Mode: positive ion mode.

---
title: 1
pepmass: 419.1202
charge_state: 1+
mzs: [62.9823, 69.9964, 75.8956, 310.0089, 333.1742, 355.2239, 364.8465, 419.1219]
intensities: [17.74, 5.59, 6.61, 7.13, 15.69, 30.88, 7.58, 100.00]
No annotation. Observed at 7.8 min.

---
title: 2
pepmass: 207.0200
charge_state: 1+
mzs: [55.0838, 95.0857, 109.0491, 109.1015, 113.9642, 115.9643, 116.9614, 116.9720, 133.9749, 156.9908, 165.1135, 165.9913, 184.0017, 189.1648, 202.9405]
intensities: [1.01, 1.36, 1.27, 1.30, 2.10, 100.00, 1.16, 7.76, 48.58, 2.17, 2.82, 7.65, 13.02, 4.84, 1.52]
Not annotated. Observed at 7.9 min.

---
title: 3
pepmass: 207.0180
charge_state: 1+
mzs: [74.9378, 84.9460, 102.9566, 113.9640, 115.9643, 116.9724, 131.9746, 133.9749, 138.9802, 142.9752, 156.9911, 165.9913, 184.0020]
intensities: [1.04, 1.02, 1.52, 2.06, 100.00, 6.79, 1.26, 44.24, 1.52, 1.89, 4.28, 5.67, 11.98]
Unknown. Observed at 11.9 min.

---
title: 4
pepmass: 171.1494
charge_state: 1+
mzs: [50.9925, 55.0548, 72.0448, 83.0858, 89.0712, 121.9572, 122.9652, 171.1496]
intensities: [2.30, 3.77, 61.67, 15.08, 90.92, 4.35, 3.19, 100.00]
Likely formula C9H18N2O ([M+H]+, ion C9H19N2O+). Observed at 9.4 min.
Possible structures for C9H18N2O [M+H]+ (probability): 3-Cyclohexyl-1,1-dimethylurea, CN(C)C(=O)NC1CCCCC1 0.28; not listed 0.72
Peaks: m/z 55.0548 C4H7+ loss of C5H12N2O; m/z 72.0448 C3H6NO+ loss of C6H13N; m/z 83.0858 C6H11+ loss of C3H8N2O; m/z 89.0712 C3H9N2O+ loss of C6H10; m/z 171.1496 precursor

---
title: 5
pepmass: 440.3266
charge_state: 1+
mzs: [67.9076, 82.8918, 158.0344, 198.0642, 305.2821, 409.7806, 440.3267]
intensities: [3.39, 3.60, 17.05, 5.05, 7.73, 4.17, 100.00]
No confident match or formula. Observed at 8.1 min.

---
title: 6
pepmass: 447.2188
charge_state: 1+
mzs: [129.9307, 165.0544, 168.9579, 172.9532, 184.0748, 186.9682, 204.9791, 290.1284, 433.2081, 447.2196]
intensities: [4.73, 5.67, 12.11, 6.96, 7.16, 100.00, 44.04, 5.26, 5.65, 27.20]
Not annotated. Observed at 7.8 min.

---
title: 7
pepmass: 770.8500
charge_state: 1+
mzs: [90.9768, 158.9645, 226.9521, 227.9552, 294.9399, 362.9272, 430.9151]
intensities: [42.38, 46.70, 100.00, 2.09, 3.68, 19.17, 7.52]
Not annotated. Observed at 11.8 min.

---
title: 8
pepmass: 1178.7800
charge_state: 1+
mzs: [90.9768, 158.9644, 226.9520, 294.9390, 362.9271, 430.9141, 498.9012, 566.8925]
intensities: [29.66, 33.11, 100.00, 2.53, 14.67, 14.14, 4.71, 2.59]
Unassigned. Observed at 11.8 min.

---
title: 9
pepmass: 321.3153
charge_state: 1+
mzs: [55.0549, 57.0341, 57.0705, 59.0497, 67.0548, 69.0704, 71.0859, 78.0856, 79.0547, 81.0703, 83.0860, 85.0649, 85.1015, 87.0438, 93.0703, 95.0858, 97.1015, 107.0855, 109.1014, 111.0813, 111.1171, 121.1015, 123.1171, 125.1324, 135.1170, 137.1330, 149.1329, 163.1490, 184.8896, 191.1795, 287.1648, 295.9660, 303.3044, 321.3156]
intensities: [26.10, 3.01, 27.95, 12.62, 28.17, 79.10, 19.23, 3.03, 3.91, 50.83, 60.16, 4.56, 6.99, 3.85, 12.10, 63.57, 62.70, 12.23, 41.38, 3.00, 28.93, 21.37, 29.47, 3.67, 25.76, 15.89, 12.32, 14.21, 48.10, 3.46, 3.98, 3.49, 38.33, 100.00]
The ion is C22H41O+. Likely class: Fatty Acyls. Observed at 8.9 min.
Peaks: m/z 55.0549 C4H7+; m/z 57.0705 C4H9+; m/z 59.0497 C3H7O+; m/z 67.0548 C5H7+; m/z 69.0704 C5H9+; m/z 71.0859 C5H11+; m/z 79.0547 C6H7+; m/z 81.0703 C6H9+; m/z 83.0860 C6H11+; m/z 85.0649 C5H9O+; m/z 85.1015 C6H13+; m/z 93.0703 C7H9+; m/z 95.0858 C7H11+; m/z 97.1015 C7H13+; m/z 107.0855 C8H11+; m/z 109.1014 C8H13+; m/z 111.1171 C8H15+; m/z 121.1015 C9H13+; m/z 123.1171 C9H15+ loss of C13H26O; m/z 125.1324 C9H17+ loss of C13H24O; m/z 135.1170 C10H15+ loss of C12H26O; m/z 137.1330 C10H17+ loss of C12H24O; m/z 149.1329 C11H17+ loss of C11H24O; m/z 163.1490 C12H19+ loss of C10H22O; m/z 191.1795 C14H23+ loss of C8H18O; m/z 303.3044 C22H39+ loss of H2O; m/z 321.3156 precursor

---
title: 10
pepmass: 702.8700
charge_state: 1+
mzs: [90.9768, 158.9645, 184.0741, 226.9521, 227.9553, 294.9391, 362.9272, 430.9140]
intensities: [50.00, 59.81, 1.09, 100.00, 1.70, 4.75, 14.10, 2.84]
No annotation. Observed at 11.8 min.

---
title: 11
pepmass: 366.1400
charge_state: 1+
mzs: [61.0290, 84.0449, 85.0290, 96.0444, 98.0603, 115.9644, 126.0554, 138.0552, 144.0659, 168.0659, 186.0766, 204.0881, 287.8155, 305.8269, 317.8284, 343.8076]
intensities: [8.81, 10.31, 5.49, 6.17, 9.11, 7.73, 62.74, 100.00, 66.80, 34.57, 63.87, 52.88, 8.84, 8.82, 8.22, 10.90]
The ion is C14H24NO10+. Likely class: Organooxygen compounds. Observed at 11.9 min.
Peaks: m/z 61.0290 C2H5O2+; m/z 84.0449 C4H6NO+; m/z 85.0290 C4H5O2+; m/z 96.0444 C5H6NO+; m/z 98.0603 C5H8NO+; m/z 126.0554 C6H8NO2+; m/z 138.0552 C7H8NO2+; m/z 144.0659 C6H10NO3+; m/z 168.0659 C8H10NO3+ loss of C6H14O7; m/z 186.0766 C8H12NO4+ loss of C6H12O6; m/z 204.0881 C8H14NO5+ loss of C6H10O5

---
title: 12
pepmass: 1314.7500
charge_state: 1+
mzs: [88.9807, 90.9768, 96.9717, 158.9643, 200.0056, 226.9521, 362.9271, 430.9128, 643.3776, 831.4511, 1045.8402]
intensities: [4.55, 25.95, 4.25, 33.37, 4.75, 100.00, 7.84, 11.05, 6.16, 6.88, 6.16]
Unknown. Observed at 11.8 min.

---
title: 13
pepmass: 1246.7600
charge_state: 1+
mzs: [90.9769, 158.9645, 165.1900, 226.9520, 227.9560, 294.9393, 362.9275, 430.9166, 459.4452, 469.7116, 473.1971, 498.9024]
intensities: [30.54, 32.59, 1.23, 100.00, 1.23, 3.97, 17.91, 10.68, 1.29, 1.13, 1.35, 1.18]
No annotation. Observed at 11.8 min.

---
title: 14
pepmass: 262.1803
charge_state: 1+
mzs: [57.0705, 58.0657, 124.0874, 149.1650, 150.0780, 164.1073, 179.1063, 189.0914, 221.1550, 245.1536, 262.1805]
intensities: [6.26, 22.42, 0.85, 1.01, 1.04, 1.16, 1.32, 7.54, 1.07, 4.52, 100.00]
The ion is C16H24NO2+. Observed at 11.8 min.
Peaks: m/z 57.0705 C4H9+; m/z 58.0657 C3H8N+; m/z 164.1073 C10H14NO+ loss of C6H10O; m/z 179.1063 C11H15O2+ loss of C5H9N; m/z 189.0914 C12H13O2+ loss of C4H11N; m/z 221.1550 C14H21O2+ loss of C2H3N; m/z 245.1536 C16H21O2+ loss of NH3; m/z 262.1805 precursor

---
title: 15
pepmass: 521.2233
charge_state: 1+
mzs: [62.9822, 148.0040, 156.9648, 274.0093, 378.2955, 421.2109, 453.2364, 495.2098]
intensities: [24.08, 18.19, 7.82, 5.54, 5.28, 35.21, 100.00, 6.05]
Unknown. Observed at 7.8 min.

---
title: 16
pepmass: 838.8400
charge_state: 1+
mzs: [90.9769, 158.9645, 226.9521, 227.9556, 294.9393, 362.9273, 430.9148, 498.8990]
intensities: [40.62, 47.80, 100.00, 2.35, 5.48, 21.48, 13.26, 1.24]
No annotation. Observed at 11.8 min.

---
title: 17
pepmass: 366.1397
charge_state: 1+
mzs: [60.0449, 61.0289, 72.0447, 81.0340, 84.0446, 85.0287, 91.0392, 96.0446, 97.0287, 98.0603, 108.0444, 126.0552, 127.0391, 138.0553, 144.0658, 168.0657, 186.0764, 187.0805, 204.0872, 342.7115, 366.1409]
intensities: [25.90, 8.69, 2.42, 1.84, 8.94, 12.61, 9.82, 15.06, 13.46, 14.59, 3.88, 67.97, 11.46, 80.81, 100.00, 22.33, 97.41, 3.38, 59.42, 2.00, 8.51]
The ion is C14H24NO10+. Likely class: Organooxygen compounds. Observed at 8.8 min.
Peaks: m/z 60.0449 C2H6NO+; m/z 61.0289 C2H5O2+; m/z 84.0446 C4H6NO+; m/z 85.0287 C4H5O2+; m/z 91.0392 C3H7O3+; m/z 96.0446 C5H6NO+; m/z 97.0287 C5H5O2+; m/z 98.0603 C5H8NO+; m/z 126.0552 C6H8NO2+; m/z 127.0391 C6H7O3+; m/z 138.0553 C7H8NO2+; m/z 144.0658 C6H10NO3+; m/z 168.0657 C8H10NO3+ loss of C6H14O7; m/z 186.0764 C8H12NO4+ loss of C6H12O6; m/z 204.0872 C8H14NO5+ loss of C6H10O5; m/z 366.1409 precursor

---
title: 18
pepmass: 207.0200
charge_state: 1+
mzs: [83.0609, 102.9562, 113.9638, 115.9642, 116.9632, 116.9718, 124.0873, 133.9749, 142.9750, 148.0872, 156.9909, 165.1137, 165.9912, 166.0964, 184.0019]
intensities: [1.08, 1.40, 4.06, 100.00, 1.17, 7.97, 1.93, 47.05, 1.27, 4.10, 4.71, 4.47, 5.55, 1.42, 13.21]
Unassigned. Observed at 8.4 min.

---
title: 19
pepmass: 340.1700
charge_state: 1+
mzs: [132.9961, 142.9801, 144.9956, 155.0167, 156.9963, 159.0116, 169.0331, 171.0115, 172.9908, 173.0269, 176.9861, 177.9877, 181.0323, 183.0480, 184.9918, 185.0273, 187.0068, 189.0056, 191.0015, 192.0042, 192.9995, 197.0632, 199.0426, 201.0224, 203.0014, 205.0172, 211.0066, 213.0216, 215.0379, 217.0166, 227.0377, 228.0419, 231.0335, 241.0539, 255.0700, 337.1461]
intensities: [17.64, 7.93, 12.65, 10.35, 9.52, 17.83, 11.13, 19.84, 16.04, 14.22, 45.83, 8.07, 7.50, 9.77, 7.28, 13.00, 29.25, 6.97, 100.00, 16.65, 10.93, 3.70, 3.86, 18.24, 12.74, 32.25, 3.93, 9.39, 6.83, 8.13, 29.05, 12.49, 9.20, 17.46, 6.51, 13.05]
Not annotated. Observed at 7.8 min.

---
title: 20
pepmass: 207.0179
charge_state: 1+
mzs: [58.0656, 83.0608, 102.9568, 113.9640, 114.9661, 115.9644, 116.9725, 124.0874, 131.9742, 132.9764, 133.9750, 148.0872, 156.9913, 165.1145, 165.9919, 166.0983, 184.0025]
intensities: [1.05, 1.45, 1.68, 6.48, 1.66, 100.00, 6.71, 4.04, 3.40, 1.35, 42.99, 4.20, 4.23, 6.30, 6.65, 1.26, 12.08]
Unknown. Observed at 8.9 min.

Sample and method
Organism or sample type: Mus musculus
Acquired on: Q Exactive
Preparation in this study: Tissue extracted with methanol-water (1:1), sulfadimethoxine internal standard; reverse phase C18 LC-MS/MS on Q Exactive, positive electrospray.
Run details: extract: methanol-water (1:1); material: colon; method: reverse phase C18, positive ESI, Q Exactive
Dataset: ABX 3D Mouse Plates 1-16
Accession: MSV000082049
